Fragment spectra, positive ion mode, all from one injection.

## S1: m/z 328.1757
**dominant (> 25 %)** 222.113 [C12H16NO3+ (C4H10O3 lost)], 296.149 [C15H22NO5+ (CH4O lost)]
**intermediate (5–25 %)** 85.065 [C5H9O+], 194.118 [C11H16NO2+ (C5H10O4 lost)], 208.097 [C11H14NO3+ (C5H12O3 lost)], 233.117 [C14H17O3+ (C2H9NO3 lost)], 236.092, 236.128 [C13H18NO3+ (C3H8O3 lost)], 247.133 [C15H19O3+ (CH7NO3 lost)], 250.108 [C13H16NO4+ (C3H10O2 lost)], 264.123 [C14H18NO4+ (C2H8O2 lost)], 268.155 [C14H22NO4+ (C2H4O2 lost)], 275.128 [C16H19O4+ (2 H2O + NH3 lost)], 278.139 [C15H20NO4+ (CH6O2 lost)], 293.138 [C16H21O5+ (H2O + NH3 lost)], 296.115, 311.149 [C16H23O6+ (NH3 lost)], 328.176 [C16H26NO6+ (precursor)]
**minor (≤ 5 %)** 175.076, 177.091, 187.112, 194.080, 205.123, 210.113, 215.107, 218.118 [C13H16NO2+ (C3H10O4 lost)], 219.101, 233.082, 246.113 [C14H16NO3+ (C2H10O3 lost)], 261.112 [C15H17O4+ (CH9NO2 lost)], 265.143 [C15H21O4+ (CH5NO2 lost)], 268.119, 279.086, 279.123, 293.102, 311.112
Call: Ion formula C16H26NO6+; adduct and structure open. Estimated probability 1.00. tR 333 s.

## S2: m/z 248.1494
**dominant (> 25 %)** 107.086 [C8H11+ (C3H11NO5 lost)], 129.091 [C7H13O2+ (C4H9NO3 lost)], 135.080 [C9H11O+ (C2H11NO4 lost)], 163.075 [C10H11O2+ (CH11NO3 lost)], 167.107 [C10H15O2+ (CH7NO3 lost)], 181.086 [C10H13O3+ (CH9NO2 lost)], 195.102 [C11H15O3+ (2 H2O + NH3 lost)], 199.097 [C10H15O4+ (CH7NO lost)], 213.112 [C11H17O4+ (H2O + NH3 lost)]
**intermediate (5–25 %)** 83.086 [C6H11+ (C5H11NO5 lost)], 97.065 [C6H9O+ (C5H13NO4 lost)], 109.065 [C7H9O+ (C4H13NO4 lost)], 111.044 [C6H7O2+ (C5H15NO3 lost)], 111.081 [C7H11O+ (C4H11NO4 lost)], 125.096 [C8H13O+ (C3H9NO4 lost)], 141.055, 141.091 [C8H13O2+ (C3H9NO3 lost)], 153.091 [C9H13O2+ (C2H9NO3 lost)], 155.070 [C8H11O3+ (C3H11NO2 lost)], 157.122 [C9H17O2+ (C2H5NO3 lost)], 171.102 [C9H15O3+ (C2H7NO2 lost)], 177.091 [C11H13O2+ (H9NO3 lost)], 185.117 [C10H17O3+ (CH5NO2 lost)], 231.123 [C11H19O5+ (NH3 lost)]
**minor (≤ 5 %)** 79.054, 93.070, 109.101, 113.060, 113.096, 125.060, 127.075, 139.112, 151.112
Call: Ion formula C11H22NO5+; adduct and structure open. Estimated probability 1.00. tR 290 s.

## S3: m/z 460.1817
**dominant (> 25 %)** 95.049 [C6H7O+], 109.065 [C7H9O+], 125.060 [C7H9O2+], 205.086 [C12H13O3+], 217.087 [C13H13O3+], 243.103 [C15H15O3+], 257.118, 259.097, 273.113, 287.092, 287.128 [C17H19O4+ (C3H11NO7 lost)], 301.108 [C17H17O5+ (C3H13NO6 lost)], 305.103, 315.086 [C17H15O6+ (C3H15NO5 lost)], 315.124 [C18H19O5+ (C2H11NO6 lost)], 319.118 [C17H19O6+ (C3H11NO5 lost)], 329.102 [C18H17O6+ (C2H13NO5 lost)], 329.139 [C19H21O5+ (CH9NO6 lost)], 333.097 [C17H17O7+ (C3H13NO4 lost)], 333.134 [C18H21O6+ (C2H9NO5 lost)], 343.117 [C19H19O6+ (CH11NO5 lost)], 347.113 [C18H19O7+ (C2H11NO4 lost)], 347.150 [C19H23O6+ (CH7NO5 lost)], 351.107 [C17H19O8+ (C3H11NO3 lost)], 361.129 [C19H21O7+ (CH9NO4 lost)], 365.124 [C18H21O8+ (C2H9NO3 lost)], 375.108 [C19H19O8+ (CH11NO3 lost)], 379.139 [C19H23O8+ (CH7NO3 lost)], 389.117, 389.168 [C17H27NO9+•], 393.117, 397.153, 407.130, 407.174, 411.129 [C19H23O10+ (CH7NO lost)], 425.144 [C20H25O10+ (H2O + NH3 lost)]
Call: Ion formula C20H30NO11+; adduct and structure open. Estimated probability 0.99. tR 275 s.

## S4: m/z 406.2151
**dominant (> 25 %)** 388.204 [C23H31ClNO2+ (H2O lost)], 406.215 [C23H33ClNO3+ (precursor)]
**intermediate (5–25 %)** 91.054 [C7H7+], 113.015 [C6H6Cl+], 119.086 [C9H11+], 216.139 [C14H18NO+ (C9H15ClO2 lost)]
**minor (≤ 5 %)** 79.054, 81.070, 93.070 [C7H9+], 95.049, 95.086 [C7H11+], 105.070, 107.086, 109.065, 117.070, 121.101, 124.039, 126.055, 127.031 [C7H8Cl+], 133.101, 136.112 [C9H14N+], 152.071, 155.061, 188.143 [C13H18N+], 211.149, 232.133, 234.149 [C14H20NO2+ (C9H13ClO lost)], 280.110, 293.103, 306.125 [C17H21ClNO2+ (C6H12O lost)], 311.113, 339.108, 352.228
Call: Likely formula C23H32ClNO3 ([M+H]+, ion C23H33ClNO3+). Estimated probability 0.91. tR 327 s.
Candidates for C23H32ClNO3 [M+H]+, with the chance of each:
- halichlorine, CC1C=CC(O)C=C(Cl)CCOC(=O)C2=CCC3CCCC4(CCCC14)N3C2 0.19
- not listed 0.81

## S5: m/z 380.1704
**dominant (> 25 %)** 274.108 [C15H16NO4+ (C4H10O3 lost)], 288.124 [C16H18NO4+ (C3H8O3 lost)], 316.119 [C17H18NO5+ (C2H8O2 lost)], 348.146, 363.147, 380.172 [C19H26NO7+ (precursor)]
**intermediate (5–25 %)** 95.049 [C6H7O+], 97.065 [C6H9O+], 99.044 [C5H7O2+], 109.065 [C7H9O+], 111.044 [C6H7O2+], 113.060 [C6H9O2+], 120.081 [C8H10N+], 121.065 [C8H9O+], 123.081 [C8H11O+], 141.066, 153.055 [C8H9O3+], 173.096 [C12H13O+], 180.102 [C10H14NO2+], 282.206, 288.160 [C17H22NO3+ (C2H4O4 lost)], 299.127, 302.104, 302.141, 317.140, 320.152, 330.135 [C18H20NO5+ (CH6O2 lost)], 334.134, 334.168, 344.153, 345.134 [C19H21O6+ (H2O + NH3 lost)], 345.175, 348.109, 362.125, 362.162, 362.197
Call: Ion formula C19H26NO7+; adduct and structure open. Estimated probability 0.99. tR 280 s.

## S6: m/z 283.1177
**dominant (> 25 %)** 163.075 [C10H11O2+ (C4H8O4 lost)], 191.070 [C11H11O3+ (C3H8O3 lost)], 205.086 [C12H13O3+ (C2H6O3 lost)], 209.081 [C11H13O4+ (C3H6O2 lost)], 233.081 [C13H13O4+ (CH6O2 lost)], 251.091 [C13H15O5+ (CH4O lost)]
**intermediate (5–25 %)** 121.065 [C8H9O+ (C6H10O5 lost)], 124.076, 128.071, 145.065 [C10H9O+ (C4H10O5 lost)], 149.060 [C9H9O2+ (C5H10O4 lost)], 151.039 [C8H7O3+ (C6H12O3 lost)], 181.086 [C10H13O3+ (C4H6O3 lost)], 189.091 [C12H13O2+ (C2H6O4 lost)], 207.102 [C12H15O3+ (C2H4O3 lost)], 223.096 [C12H15O4+ (C2H4O2 lost)], 283.117 [C14H19O6+ (precursor)]
**minor (≤ 5 %)** 93.070, 101.060, 111.044, 113.060, 123.044, 135.080 [C9H11O+ (C5H8O5 lost)], 139.039, 139.075, 147.081, 161.096, 165.055, 165.091 [C10H13O2+ (C4H6O4 lost)], 167.070, 177.091 [C11H13O2+ (C3H6O4 lost)], 187.075, 215.070, 237.111, 265.107, 266.138
Call: Ion formula C14H19O6+; adduct and structure open. Estimated probability 1.00. tR 286 s.

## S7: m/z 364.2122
**dominant (> 25 %)** 364.212 [C20H30NO5+ (precursor)]
**intermediate (5–25 %)** 124.076 [C7H10NO+], 131.086 [C10H11+], 290.175 [C17H24NO3+ (C3H6O2 lost)]
**minor (≤ 5 %)** 79.054 [C6H7+], 83.049 [C5H7O+], 93.070 [C7H9+], 95.049 [C6H7O+], 97.065 [C6H9O+], 99.044 [C5H7O2+], 105.070 [C8H9+], 107.086 [C8H11+], 108.081 [C7H10N+], 109.065 [C7H9O+], 111.044 [C6H7O2+], 117.070 [C9H9+], 136.076 [C8H10NO+], 141.091 [C8H13O2+], 145.101 [C11H13+], 155.070 [C8H11O3+], 173.096 [C12H13O+ (C8H17NO4 lost)], 181.087 [C10H13O3+ (C10H17NO2 lost)], 251.091 [C13H15O5+ (C7H15N lost)], 269.102, 279.123 [C15H19O5+ (C5H11N lost)], 283.118, 296.165 [C19H22NO2+ (CH8O3 lost)], 297.097, 297.133, 311.113, 329.124, 332.151, 346.130, 346.166, 346.202 [C20H28NO4+ (H2O lost)], 347.152
Call: Ion formula C20H30NO5+; adduct and structure open. Estimated probability 0.99. tR 297 s.

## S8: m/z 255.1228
**dominant (> 25 %)** 109.065 [C7H9O+ (C6H10O4 lost)], 123.080 [C8H11O+ (C5H8O4 lost)], 135.081 [C9H11O+ (C4H8O4 lost)], 139.112 [C9H15O+ (C4H4O4 lost)], 149.096 [C10H13O+ (C3H6O4 lost)], 151.075 [C9H11O2+ (C4H8O3 lost)], 159.081 [C11H11O+ (C2H8O4 lost)], 163.076 [C10H11O2+ (C3H8O3 lost)], 167.107 [C10H15O2+ (C3H4O3 lost)], 173.096 [C12H13O+ (CH6O4 lost)], 177.091 [C11H13O2+ (C2H6O3 lost)], 191.107 [C12H15O2+ (CH2O2 + H2O lost)], 195.101 [C11H15O3+ (C2H4O2 lost)], 201.091 [C13H13O2+ (3 H2O lost)], 209.117 [C12H17O3+ (CH2O2 lost)], 219.102 [C13H15O3+ (2 H2O lost)], 237.112 [C13H17O4+ (H2O lost)], 255.122 [C13H19O5+ (precursor)]
**intermediate (5–25 %)** 93.070 [C7H9+ (C6H10O5 lost)], 95.049 [C6H7O+ (C7H12O4 lost)], 105.070 [C8H9+ (C5H10O5 lost)], 107.086 [C8H11+ (C5H8O5 lost)], 111.044 [C6H7O2+ (C7H12O3 lost)], 121.065 [C8H9O+ (C5H10O4 lost)], 121.101 [C9H13+ (C4H6O5 lost)], 131.086 [C10H11+ (C3H8O5 lost)], 133.065 [C9H9O+ (C4H10O4 lost)], 145.101 [C11H13+ (C2H6O5 lost)], 149.060 [C9H9O2+ (C4H10O3 lost)], 161.060 [C10H9O2+ (C3H10O3 lost)], 169.086 [C9H13O3+ (C4H6O2 lost)], 177.056 [C10H9O3+ (C3H10O2 lost)], 181.086 [C10H13O3+ (C3H6O2 lost)], 195.065 [C10H11O4+ (C3H8O lost)], 205.086 [C12H13O3+ (CH6O2 lost)], 223.095
Call: Likely formula C13H18O5 ([M+H]+, ion C13H19O5+). Estimated probability 0.90. tR 280 s.

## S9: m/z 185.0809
**dominant (> 25 %)** 79.055 [C6H7+ (C3H6O4 lost)], 99.044 [C5H7O2+ (C4H6O2 lost)], 107.086 [C8H11+ (CH2O4 lost)], 111.044 [C6H7O2+ (C3H6O2 lost)], 125.096, 135.044 [C8H7O2+ (CH6O2 lost)], 153.055 [C8H9O3+ (CH4O lost)], 153.091
**intermediate (5–25 %)** 81.070 [C6H9+ (C3H4O4 lost)], 93.070 [C7H9+ (C2H4O4 lost)], 95.049 [C6H7O+ (C3H6O3 lost)], 97.065 [C6H9O+ (C3H4O3 lost)], 107.049 [C7H7O+ (C2H6O3 lost)], 109.065 [C7H9O+ (C2H4O3 lost)], 111.080 [C7H11O+ (C2H2O3 lost)], 115.039 [C5H7O3+ (C4H6O lost)], 121.101, 125.060 [C7H9O2+ (C2H4O2 lost)], 135.080, 139.075 [C8H11O2+ (CH2O2 lost)], 139.112, 149.096, 167.070 [C9H11O3+ (H2O lost)], 167.107
**minor (≤ 5 %)** 77.039 [C6H5+ (C3H8O4 lost)], 83.049 [C5H7O+ (C4H6O3 lost)], 83.086, 91.054, 95.086, 97.101, 109.101, 123.081, 157.122, 171.065, 185.081 [C9H13O4+ (precursor)]
Call: Ion formula C9H13O4+; adduct and structure open. Estimated probability 1.00. tR 294 s.

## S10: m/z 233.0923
**dominant (> 25 %)** 147.055 [C8H7N2O+ (C4H6O2 lost)], 215.082 [C12H11N2O2+ (H2O lost)], 233.093 [C12H13N2O3+ (precursor)]
**intermediate (5–25 %)** 87.044 [C4H7O2+ (C8H6N2O lost)], 173.096, 201.053
**minor (≤ 5 %)** 81.070, 85.029, 91.054, 93.070, 95.086, 101.060, 105.070, 109.101, 115.039, 117.070, 119.086, 123.080, 131.085 [C10H11+ (C2H2N2O3 lost)], 137.096 [C9H13O+ (C3N2O2 lost)], 145.065 [C10H9O+ (C2H4N2O2 lost)], 145.101 [C11H13+ (CN2O3 lost)], 159.081 [C11H11O+ (CH2N2O2 lost)], 159.117, 161.071 [C9H9N2O+ (C3H4O2 lost)], 165.091 [C10H13O2+ (C2N2O lost)], 166.095, 169.122, 173.059 [C11H9O2+ (CH4N2O lost)], 173.132, 187.112, 188.107, 190.123, 191.106, 201.092, 205.122
Call: Likely formula C12H12N2O3 ([M+H]+, ion C12H13N2O3+). Estimated probability 0.93. tR 331 s.

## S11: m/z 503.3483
**dominant (> 25 %)** 336.254 [C20H34NO3+ (C9H13NO2 lost)], 503.349 [C29H47N2O5+ (precursor)]
**intermediate (5–25 %)** 105.070 [C8H9+], 114.091 [C6H12NO+], 150.091 [C9H12NO+], 168.102 [C9H14NO2+], 178.123 [C11H16NO+], 300.233 [C20H30NO+], 318.243 [C20H32NO2+ (C9H15NO3 lost)]
**minor (≤ 5 %)** 79.055 [C6H7+], 81.070, 83.049, 86.097, 91.054, 93.070 [C7H9+], 94.065 [C6H8N+], 95.049, 95.086, 96.045, 107.049, 107.086 [C8H11+], 108.081, 109.065, 119.086, 121.101 [C9H13+], 122.096 [C8H12N+], 131.086, 133.065 [C9H9O+], 133.101 [C10H13+], 145.101, 149.096, 150.127, 163.112, 168.138 [C10H18NO+], 196.133 [C11H18NO2+], 485.339
Call: Ion formula C29H47N2O5+; adduct and structure open. Estimated probability 0.97. tR 319 s.

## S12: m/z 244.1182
**dominant (> 25 %)** 184.097 [C9H14NO3+ (C2H4O2 lost)], 212.092 [C10H14NO4+ (CH4O lost)]
**intermediate (5–25 %)** 124.076 [C7H10NO+ (C4H8O4 lost)], 152.070 [C8H10NO2+ (C3H8O3 lost)], 156.102 [C8H14NO2+ (C3H4O3 lost)]
**minor (≤ 5 %)** 98.060, 149.096, 227.128, 244.116 [C11H18NO5+ (precursor)]
Call: Ion formula C11H18NO5+; adduct and structure open. Likely class: Carboxylic acids and derivatives. Estimated probability 1.00. tR 293 s.

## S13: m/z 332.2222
**dominant (> 25 %)** 245.178 [C16H23NO+•], 332.222 [C20H30NO3+ (precursor)]
**intermediate (5–25 %)** 230.154 [C15H20NO+ (C5H10O2 lost)], 244.170 [C16H22NO+ (C4H8O2 lost)], 314.212 [C20H28NO2+ (H2O lost)]
**minor (≤ 5 %)** 99.044, 109.065, 123.081, 167.070, 169.086, 177.091, 191.071, 191.107, 205.086, 216.175 [C15H22N+ (C5H8O3 lost)], 219.102 [C13H15O3+ (C7H15N lost)], 223.097, 233.118, 237.076, 237.113, 247.097, 251.092, 251.128, 265.107, 269.138, 279.123, 283.118, 286.216, 297.097, 297.133, 299.188, 315.144
Call: Ion formula C20H30NO3+; adduct and structure open. Estimated probability 0.97. tR 292 s.

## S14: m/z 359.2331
**dominant (> 25 %)** 149.096 [C10H13O+], 205.134 [C12H17N2O+ (C9H14O2 lost)], 359.234 [C21H31N2O3+ (precursor)]
**intermediate (5–25 %)** 85.040 [C3H5N2O+], 91.054 [C7H7+], 93.070 [C7H9+], 97.040 [C4H5N2O+], 105.070 [C8H9+], 107.086 [C8H11+], 121.101 [C9H13+], 122.096 [C8H12N+], 125.071 [C6H9N2O+], 133.101 [C10H13+], 135.080 [C9H11O+], 146.096 [C10H12N+], 160.112 [C11H14N+ (C10H17NO3 lost)], 161.096 [C11H13O+ (C10H18N2O2 lost)], 164.107 [C10H14NO+ (C11H17NO2 lost)], 176.107 [C11H14NO+ (C10H17NO2 lost)], 178.123 [C11H16NO+ (C10H15NO2 lost)], 188.107 [C12H14NO+ (C9H17NO2 lost)], 196.133 [C11H18NO2+ (C10H13NO lost)], 251.140 [C13H19N2O3+ (C8H12 lost)], 256.191 [C14H26NO3+ (C7H5N lost)]
**minor (≤ 5 %)** 95.086 [C7H11+], 109.101 [C8H13+], 119.086 [C9H11+], 131.086 [C10H11+], 136.112 [C9H14N+], 137.096 [C9H13O+], 143.086 [C11H11+], 162.091 [C10H12NO+ (C11H19NO2 lost)], 163.123 [C10H15N2+ (C11H16O3 lost)], 174.091 [C11H12NO+ (C10H19NO2 lost)], 233.129 [C13H17N2O2+ (C8H14O lost)], 341.222 [C21H29N2O2+ (H2O lost)]
Call: Ion formula C21H31N2O3+; adduct and structure open. Estimated probability 0.93. tR 328 s.

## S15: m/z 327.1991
**dominant (> 25 %)** 97.011 [C5H5S+], 111.026 [C6H7S+], 141.037 [C7H9OS+ (C11H22O2 lost)], 309.189 [C18H29O2S+ (H2O lost)], 327.200 [C18H31O3S+ (precursor)]
**intermediate (5–25 %)** 81.070 [C6H9+], 91.054 [C7H7+], 93.070 [C7H9+], 95.086 [C7H11+], 105.070 [C8H9+], 107.086 [C8H11+], 109.101 [C8H13+], 113.042 [C6H9S+], 119.086 [C9H11+], 121.101 [C9H13+], 123.117 [C9H15+], 125.042 [C7H9S+], 131.086 [C10H11+ (C8H20O3S lost)], 133.101 [C10H13+ (C8H18O3S lost)], 145.101 [C11H13+ (C7H18O3S lost)], 147.117 [C11H15+ (C7H16O3S lost)], 159.117 [C12H15+ (C6H16O3S lost)], 171.048 [C8H11O2S+ (C10H20O lost)], 173.063 [C8H13O2S+ (C10H18O lost)], 189.091, 201.164 [C15H21+ (C3H10O3S lost)], 209.100 [C12H17OS+ (C6H14O2 lost)], 215.180 [C16H23+ (C2H8O3S lost)], 217.086, 231.102, 235.152 [C15H23S+ (C3H8O3 lost)], 241.126 [C13H21O2S+ (C5H10O lost)], 249.112, 249.167 [C16H25S+ (C2H6O3 lost)], 277.163, 295.173 [C17H27O2S+ (CH4O lost)]
Call: Ion formula C18H31O3S+; adduct and structure open. Estimated probability 0.95. tR 317 s.

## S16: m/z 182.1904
**dominant (> 25 %)** 182.191 [C12H24N+ (precursor)]
**intermediate (5–25 %)** 83.086 [C6H11+ (C6H13N lost)], 100.112 [C6H14N+ (C6H10 lost)], 122.060
**minor (≤ 5 %)** 94.065, 98.060, 108.045, 110.060, 124.076, 138.091, 140.071, 150.055, 150.091, 154.086, 164.070, 164.107, 165.074, 168.066
Call: Ion formula C12H24N+; adduct and structure open. Estimated probability 0.99. tR 282 s.

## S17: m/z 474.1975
**dominant (> 25 %)** 89.060 [C4H9O2+], 95.049 [C6H7O+], 109.065 [C7H9O+], 133.086 [C6H13O3+], 147.081 [C10H11O+], 153.055 [C8H9O3+], 167.071 [C9H11O3+], 201.091 [C13H13O2+], 217.086 [C13H13O3+], 227.108 [C15H15O2+], 231.102 [C14H15O3+], 243.102 [C15H15O3+], 245.118 [C15H17O3+], 255.102 [C16H15O3+], 259.096 [C15H15O4+], 273.112, 283.097, 287.128, 301.107, 315.123 [C18H19O5+ (C3H13NO6 lost)], 319.118, 329.102 [C18H17O6+ (C3H15NO5 lost)], 329.139 [C19H21O5+ (C2H11NO6 lost)], 333.134 [C18H21O6+ (C3H11NO5 lost)], 343.118 [C19H19O6+ (C2H13NO5 lost)], 347.112 [C18H19O7+ (C3H13NO4 lost)], 361.128 [C19H21O7+ (C2H11NO4 lost)], 375.144 [C20H23O7+ (CH9NO4 lost)], 379.139 [C19H23O8+ (C2H9NO3 lost)], 389.121, 393.155 [C20H25O8+ (CH7NO3 lost)], 403.132, 407.134 [C20H23O9+ (CH9NO2 lost)], 421.147, 425.146, 439.161 [C21H27O10+ (H2O + NH3 lost)]
Call: Likely formula C21H28O11 ([M+NH4]+, ion C21H32NO11+). Estimated probability 0.92. tR 313 s.

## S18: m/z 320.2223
**dominant (> 25 %)** 320.222 [C19H30NO3+ (precursor)]
**intermediate (5–25 %)** 93.070 [C7H9+], 110.097 [C7H12N+], 242.191 [C17H24N+ (C2H6O3 lost)], 260.201 [C17H26NO+ (C2H4O2 lost)], 278.212 [C17H28NO2+ (C2H2O lost)], 302.211 [C19H28NO2+ (H2O lost)]
**minor (≤ 5 %)** 79.054 [C6H7+], 81.070 [C6H9+], 88.039 [C3H6NO2+], 91.054 [C7H7+], 94.065 [C6H8N+], 95.086 [C7H11+], 96.081 [C6H10N+], 100.039 [C4H6NO2+], 102.055 [C4H8NO2+], 105.070 [C8H9+], 107.086 [C8H11+], 108.081 [C7H10N+], 109.101 [C8H13+], 119.086 [C9H11+], 121.101 [C9H13+ (C10H17NO3 lost)], 122.096 [C8H12N+ (C11H18O3 lost)], 123.081 [C8H11O+ (C11H19NO2 lost)], 131.086 [C10H11+ (C9H19NO3 lost)], 133.101 [C10H13+ (C9H17NO3 lost)], 134.096 [C9H12N+ (C10H18O3 lost)], 135.080 [C9H11O+ (C10H19NO2 lost)], 136.112 [C9H14N+ (C10H16O3 lost)], 138.091 [C8H12NO+ (C11H18O2 lost)], 145.101 [C11H13+ (C8H17NO3 lost)], 147.117 [C11H15+ (C8H15NO3 lost)], 152.107 [C9H14NO+ (C10H16O2 lost)], 154.123 [C9H16NO+ (C10H14O2 lost)], 157.101 [C12H13+ (C7H17NO3 lost)], 202.086
Call: Ion formula C19H30NO3+; adduct and structure open. Estimated probability 1.00. tR 276 s.

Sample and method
Acquired on: Q Exactive
Material: DOM standard
Run type: standard
Dataset: Moorea2021 Diel PearlJam Recharge
Tags: Coral reefs, DOM
